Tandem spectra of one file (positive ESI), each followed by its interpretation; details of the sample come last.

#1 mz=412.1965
{"peaks": {"395.1703": [60, "C20H27O8+ (loss of NH3)"],"377.1600": [100, "C20H25O7+ (loss of H2O + NH3)"],"359.1491": [55, "C20H23O6+ (loss of 2 H2O + NH3)"],"349.1653": [41, "C19H25O6+ (loss of CH5NO2)"],"341.1387": [24, "C20H21O5+ (loss of H9NO3)"],"331.1543": [59, "C19H23O5+ (loss of CH7NO3)"],"317.1389": [25, "C18H21O5+ (loss of C2H9NO3)"],"313.1437": [38, "C19H21O4+ (loss of CH9NO4)"],"303.1594": [22, "C18H23O4+"],"285.1488": [28, "C18H21O3+"]}}
Result: Likely formula C20H26O8 ([M+NH4]+, ion C20H30NO8+). Estimated probability 0.98. Retention time: 5.7 min.

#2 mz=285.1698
{"peaks": {"267.1594": [30, "C15H23O4+ (loss of H2O)"],"249.1487": [69, "C15H21O3+ (loss of 2 H2O)"],"231.1381": [57, "C15H19O2+ (loss of 3 H2O)"],"221.1537": [55, "C14H21O2+ (loss of CH2O2 + H2O)"],"211.0965": [52, "C11H15O4+ (loss of C4H10O)"],"203.1432": [92, "C14H19O+ (loss of CH6O4)"],"181.1224": [100, "C11H17O2+"],"165.0912": [48, "C10H13O2+"],"139.0754": [35, "C8H11O2+"],"121.1012": [51, "C9H13+"]}}
Result: Likely formula C15H24O5 ([M+H]+, ion C15H25O5+). Estimated probability 0.95. Retention time: 5.7 min.

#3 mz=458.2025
{"peaks": {"423.1653": [28, "C21H27O9+ (loss of H2O + NH3)"],"405.1541": [22, "C21H25O8+ (loss of 2 H2O + NH3)"],"377.1599": [19, "C20H25O7+ (loss of CH7NO3)"],"359.1490": [16, "C20H23O6+ (loss of CH9NO4)"],"133.0860": [24, "C6H13O3+"],"117.0547": [88, "C5H9O3+"],"103.0390": [56, "C4H7O3+"],"101.0598": [100, "C5H9O2+"],"89.0598": [35, "C4H9O2+"],"87.0442": [26, "C4H7O2+"]}}
Result: Likely formula C21H28O10 ([M+NH4]+, ion C21H32NO10+). Estimated probability 0.97. Retention time: 5.7 min.

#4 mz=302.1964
{"peaks": {"267.1592": [100, "C15H23O4+ (loss of H2O + NH3)"],"249.1487": [77, "C15H21O3+ (loss of 2 H2O + NH3)"],"231.1381": [34, "C15H19O2+ (loss of H9NO3)"],"227.1278": [12, "C12H19O4+ (loss of C3H9NO)"],"221.1537": [36, "C14H21O2+ (loss of CH7NO3)"],"211.0966": 23,"203.1432": [65, "C14H19O+ (loss of CH9NO4)"],"181.1224": [23, "C11H17O2+"],"165.0911": [20, "C10H13O2+"],"121.1012": [14, "C9H13+"]}}
Result: Likely formula C15H24O5 ([M+NH4]+, ion C15H28NO5+). Estimated probability 0.99. Retention time: 5.7 min.

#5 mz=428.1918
{"peaks": {"411.1622": 17,"393.1939": 13,"393.1550": [34, "C20H25O8+ (loss of H2O + NH3)"],"375.1821": 13,"375.1443": [23, "C20H23O7+ (loss of 2 H2O + NH3)"],"365.1604": [18, "C19H25O7+ (loss of CH5NO2)"],"347.1495": [24, "C19H23O6+ (loss of CH7NO3)"],"329.1389": [15, "C19H21O5+ (loss of CH9NO4)"],"103.0390": [20, "C4H7O3+"],"101.0598": [100, "C5H9O2+"]}}
Result: Likely formula C20H26O9 ([M+NH4]+, ion C20H30NO9+). Estimated probability 0.96. Retention time: 5.7 min.

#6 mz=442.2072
{"peaks": {"425.1879": 35,"407.1705": [100, "C21H27O8+ (loss of H2O + NH3)"],"407.1316": 44,"389.1595": [82, "C21H25O7+ (loss of 2 H2O + NH3)"],"379.1759": [41, "C20H27O7+ (loss of CH5NO2)"],"371.1487": [38, "C21H23O6+ (loss of H9NO3)"],"361.1650": [73, "C20H25O6+ (loss of CH7NO3)"],"343.1541": [55, "C20H23O5+ (loss of CH9NO4)"],"329.1389": [39, "C19H21O5+"],"315.1592": [36, "C19H23O4+"]}}
Result: Likely formula C21H28O9 ([M+NH4]+, ion C21H32NO9+). Estimated probability 0.99. Retention time: 5.7 min.

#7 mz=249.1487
{"peaks": {"249.1495": [60, "C15H21O3+ precursor"],"231.1374": [57, "C15H19O2+ (loss of H2O)"],"203.1430": [100, "C14H19O+ (loss of CH2O2)"],"203.1068": [18, "C13H15O2+ (loss of C2H6O)"],"189.1273": [19, "C13H17O+ (loss of C2H4O2)"],"189.0909": [20, "C12H13O2+ (loss of C3H8O)"],"185.1324": [18, "C14H17+ (loss of CH2O2 + H2O)"],"161.0961": [26, "C11H13O+ (loss of C4H8O2)"],"149.0961": [19, "C10H13O+"],"119.0856": [18, "C9H11+"]}}
Result: The ion is C15H21O3+. Likely class: Prenol lipids. Estimated probability 1.00. Retention time: 5.7 min.

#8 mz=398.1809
{"peaks": {"381.1545": [65, "C19H25O8+ (loss of NH3)"],"363.1815": 41,"363.1438": [100, "C19H23O7+ (loss of H2O + NH3)"],"345.1703": 44,"345.1329": [46, "C19H21O6+ (loss of 2 H2O + NH3)"],"335.1486": [48, "C18H23O6+ (loss of CH5NO2)"],"323.1969": 39,"317.1385": [60, "C18H21O5+ (loss of CH7NO3)"],"295.2018": 50,"130.0863": 91}}
Result: The ion is C19H28NO8+. Estimated probability 0.99. Retention time: 5.6 min.

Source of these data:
Source given for the study: environmental samples
Mass spectrometer: Q Exactive
Study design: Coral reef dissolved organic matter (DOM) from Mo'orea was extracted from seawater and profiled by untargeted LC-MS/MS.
Material: seawater DOM (PPL extract)
Method: Q Exactive LC-MS/MS, PPL extract
Setting: coral reef, Mo'orea
Data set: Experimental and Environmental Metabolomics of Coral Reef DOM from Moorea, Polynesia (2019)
